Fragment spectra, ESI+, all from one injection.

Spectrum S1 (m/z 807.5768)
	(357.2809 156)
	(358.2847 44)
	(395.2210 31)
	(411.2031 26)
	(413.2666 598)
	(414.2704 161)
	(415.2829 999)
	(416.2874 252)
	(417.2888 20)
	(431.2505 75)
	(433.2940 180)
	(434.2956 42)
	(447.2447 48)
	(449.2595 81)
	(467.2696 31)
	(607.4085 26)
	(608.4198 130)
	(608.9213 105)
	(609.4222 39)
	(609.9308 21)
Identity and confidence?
The ion is C48H80NaO8+. RT = 4.3 min.
Assigned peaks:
  433.2940 = C26H41O5+
  431.2505 = C27H36NaO3+
  415.2829 = C26H39O4+
  413.2666 = C26H37O4+

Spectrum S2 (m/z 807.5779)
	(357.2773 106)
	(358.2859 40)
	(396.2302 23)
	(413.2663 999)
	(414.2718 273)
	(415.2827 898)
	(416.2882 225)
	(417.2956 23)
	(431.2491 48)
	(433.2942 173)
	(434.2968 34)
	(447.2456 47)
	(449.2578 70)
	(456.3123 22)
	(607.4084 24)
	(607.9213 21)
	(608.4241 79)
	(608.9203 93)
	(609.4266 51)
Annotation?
The ion is C48H80NaO8+. RT = 4.3 min.
Assigned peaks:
  609.4266 = C33H62NaO8+ (C15H18 lost)
  447.2456 = C27H36NaO4+
  433.2942 = C26H41O5+
  415.2827 = C26H39O4+
  413.2663 = C26H37O4+
  357.2773 = C24H37O2+

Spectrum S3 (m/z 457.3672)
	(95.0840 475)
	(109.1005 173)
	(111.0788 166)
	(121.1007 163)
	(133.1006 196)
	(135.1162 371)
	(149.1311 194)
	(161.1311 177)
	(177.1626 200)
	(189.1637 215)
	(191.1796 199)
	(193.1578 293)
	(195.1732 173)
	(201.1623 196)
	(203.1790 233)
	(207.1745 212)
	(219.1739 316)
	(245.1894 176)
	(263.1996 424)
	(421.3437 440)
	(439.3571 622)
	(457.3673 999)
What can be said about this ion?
Likely formula C30H48O3 ([M+H]+, ion C30H49O3+). RT = 4.7 min.
Assigned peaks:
  457.3673 = precursor
  439.3571 = C30H47O2+ (H2O lost)
  421.3437 = C30H45O+ (2 H2O lost)
  263.1996 = C17H27O2+ (C13H22O lost)
  245.1894 = C17H25O+
  219.1739 = C15H23O+
  203.1790 = C15H23+
  201.1623 = C15H21+
  195.1732 = C13H23O+
  193.1578 = C13H21O+
  189.1637 = C14H21+
  177.1626 = C13H21+
  161.1311 = C12H17+
  149.1311 = C11H17+
  135.1162 = C10H15+
  133.1006 = C10H13+
  121.1007 = C9H13+
  111.0788 = C7H11O+
  109.1005 = C8H13+
  95.0840 = C7H11+

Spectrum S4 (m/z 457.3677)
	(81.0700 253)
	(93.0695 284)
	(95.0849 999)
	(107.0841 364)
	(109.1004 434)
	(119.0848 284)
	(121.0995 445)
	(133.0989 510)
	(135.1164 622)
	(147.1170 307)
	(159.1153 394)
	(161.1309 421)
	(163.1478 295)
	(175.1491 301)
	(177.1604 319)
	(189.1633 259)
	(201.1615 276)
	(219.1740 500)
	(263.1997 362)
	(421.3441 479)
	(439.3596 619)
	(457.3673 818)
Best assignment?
Likely formula C30H48O3 ([M+H]+, ion C30H49O3+). RT = 4.7 min.
Assigned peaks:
  457.3673 = precursor
  421.3441 = C30H45O+ (2 H2O lost)
  263.1997 = C17H27O2+ (C13H22O lost)
  219.1740 = C15H23O+
  201.1615 = C15H21+
  189.1633 = C14H21+
  163.1478 = C12H19+
  161.1309 = C12H17+
  159.1153 = C12H15+
  135.1164 = C10H15+
  121.0995 = C9H13+
  119.0848 = C9H11+
  109.1004 = C8H13+
  107.0841 = C8H11+
  95.0849 = C7H11+
  93.0695 = C7H9+
  81.0700 = C6H9+

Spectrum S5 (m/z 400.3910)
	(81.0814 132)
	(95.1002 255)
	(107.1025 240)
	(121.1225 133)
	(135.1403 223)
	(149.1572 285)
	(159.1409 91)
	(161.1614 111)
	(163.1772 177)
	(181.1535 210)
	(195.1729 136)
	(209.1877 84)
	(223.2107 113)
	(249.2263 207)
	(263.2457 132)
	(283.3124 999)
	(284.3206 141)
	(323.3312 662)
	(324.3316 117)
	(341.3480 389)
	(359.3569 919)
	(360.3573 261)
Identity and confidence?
Unassigned. RT = 5.2 min

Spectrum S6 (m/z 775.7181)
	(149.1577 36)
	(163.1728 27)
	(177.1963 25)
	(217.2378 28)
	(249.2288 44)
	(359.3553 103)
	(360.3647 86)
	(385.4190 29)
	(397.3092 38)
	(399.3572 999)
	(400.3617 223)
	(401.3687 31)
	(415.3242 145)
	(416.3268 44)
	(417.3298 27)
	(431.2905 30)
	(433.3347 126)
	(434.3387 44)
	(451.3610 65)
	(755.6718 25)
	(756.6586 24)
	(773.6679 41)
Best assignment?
Unknown. RT = 5.2 min

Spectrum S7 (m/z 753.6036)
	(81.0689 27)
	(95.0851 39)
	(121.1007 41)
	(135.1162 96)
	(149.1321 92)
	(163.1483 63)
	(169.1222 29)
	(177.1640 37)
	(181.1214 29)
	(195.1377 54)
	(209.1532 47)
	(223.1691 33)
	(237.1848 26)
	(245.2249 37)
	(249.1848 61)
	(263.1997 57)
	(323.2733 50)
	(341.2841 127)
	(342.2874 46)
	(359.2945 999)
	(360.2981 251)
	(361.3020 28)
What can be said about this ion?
The ion is C48H81O6+. Likely class: Steroids and steroid derivatives. RT = 5.2 min.
Assigned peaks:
  359.2945 = C24H39O2+
  323.2733 = C24H35+
  263.1997 = C17H27O2+
  249.1848 = C16H25O2+
  209.1532 = C13H21O2+
  195.1377 = C12H19O2+
  149.1321 = C11H17+
  135.1162 = C10H15+
  121.1007 = C9H13+

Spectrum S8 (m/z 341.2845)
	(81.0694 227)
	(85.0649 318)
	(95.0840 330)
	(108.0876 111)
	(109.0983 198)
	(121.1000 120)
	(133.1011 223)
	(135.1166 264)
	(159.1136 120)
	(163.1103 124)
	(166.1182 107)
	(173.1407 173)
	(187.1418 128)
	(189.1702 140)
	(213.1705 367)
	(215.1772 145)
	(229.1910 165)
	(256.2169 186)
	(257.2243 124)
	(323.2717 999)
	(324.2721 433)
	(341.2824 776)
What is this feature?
The ion is C24H37O+. RT = 5.3 min.
Assigned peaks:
  341.2824 = precursor
  323.2717 = C24H35+ (H2O lost)
  257.2243 = C19H29+ (C5H8O lost)
  256.2169 = C19H28+•
  215.1772 = C16H23+ (C8H14O lost)
  163.1103 = C11H15O+ (C13H22 lost)
  135.1166 = C10H15+
  133.1011 = C10H13+
  121.1000 = C9H13+
  95.0840 = C7H11+
  85.0649 = C5H9O+
  81.0694 = C6H9+

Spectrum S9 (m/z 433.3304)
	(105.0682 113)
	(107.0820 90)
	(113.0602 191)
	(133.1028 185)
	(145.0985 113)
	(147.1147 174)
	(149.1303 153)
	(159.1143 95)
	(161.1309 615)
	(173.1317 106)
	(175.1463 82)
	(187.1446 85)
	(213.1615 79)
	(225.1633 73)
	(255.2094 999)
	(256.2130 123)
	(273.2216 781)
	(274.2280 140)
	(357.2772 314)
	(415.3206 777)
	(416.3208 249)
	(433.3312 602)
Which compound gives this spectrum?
Likely formula C27H44O4 ([M+H]+, ion C27H45O4+). RT = 5.4 min.
Assigned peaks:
  433.3312 = precursor
  415.3206 = C27H43O3+ (H2O lost)
  357.2772 = C24H37O2+ (C3H8O2 lost)
  274.2280 = C19H30O+•
  255.2094 = C19H27+ (C8H18O4 lost)
  225.1633 = C17H21+
  213.1615 = C16H21+
  175.1463 = C13H19+
  173.1317 = C13H17+
  161.1309 = C12H17+
  105.0682 = C8H9+

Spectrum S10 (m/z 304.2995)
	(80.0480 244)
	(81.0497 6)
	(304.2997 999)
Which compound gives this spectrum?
[M]+ of C21H38N: Cetylpyridinium, CCCCCCCCCCCCCCCC[n+]1ccccc1, or an isomer much like it. Likely class: Pyridines and derivatives. RT = 5.6 min.
Candidates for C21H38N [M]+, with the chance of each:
  91% Cetylpyridinium, CCCCCCCCCCCCCCCC[n+]1ccccc1
  9% not listed
Assigned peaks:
  304.2997 = precursor
  80.0480 = C5H6N+

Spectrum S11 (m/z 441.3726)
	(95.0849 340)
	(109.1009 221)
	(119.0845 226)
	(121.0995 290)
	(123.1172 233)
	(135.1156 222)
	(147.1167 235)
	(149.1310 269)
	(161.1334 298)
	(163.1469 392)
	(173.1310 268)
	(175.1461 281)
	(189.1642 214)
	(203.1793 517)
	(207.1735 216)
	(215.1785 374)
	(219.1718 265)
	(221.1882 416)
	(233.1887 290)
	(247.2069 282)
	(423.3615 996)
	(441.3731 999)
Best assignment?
C30H48O2, [M+H]+: Soyaspongenol C or an isomer (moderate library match). CC1(C)C=CC2(C)CCC3(C)C(=CCC4C5(C)CCC(O)C(C)(CO)C5CCC43C)C2C1. RT = 5.6 min.
Assigned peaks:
  441.3731 = precursor
  423.3615 = C30H47O+ (H2O lost)
  233.1887 = C16H25O+
  221.1882 = C15H25O+
  219.1718 = C15H23O+
  215.1785 = C16H23+
  203.1793 = C15H23+
  175.1461 = C13H19+
  173.1310 = C13H17+
  163.1469 = C12H19+
  149.1310 = C11H17+
  147.1167 = C11H15+
  135.1156 = C10H15+
  121.0995 = C9H13+
  119.0845 = C9H11+
  109.1009 = C8H13+
  95.0849 = C7H11+

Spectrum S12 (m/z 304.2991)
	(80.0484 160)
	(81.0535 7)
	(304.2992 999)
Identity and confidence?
[M]+ of C21H38N: Cetylpyridinium, CCCCCCCCCCCCCCCC[n+]1ccccc1, or an isomer much like it. RT = 5.6 min.
Candidates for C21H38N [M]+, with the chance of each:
  91% Cetylpyridinium, CCCCCCCCCCCCCCCC[n+]1ccccc1
  9% not listed
Assigned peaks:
  304.2992 = precursor
  80.0484 = C5H6N+

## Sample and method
Organism: Homo sapiens
Mass spectrometer: maXis
Material: feces
Clinical group: liver cirrhosis
Extract: methanol-water (1:1)
Method: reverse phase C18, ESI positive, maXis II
Project: twin study
Keywords: fecal, NAFLD, twins
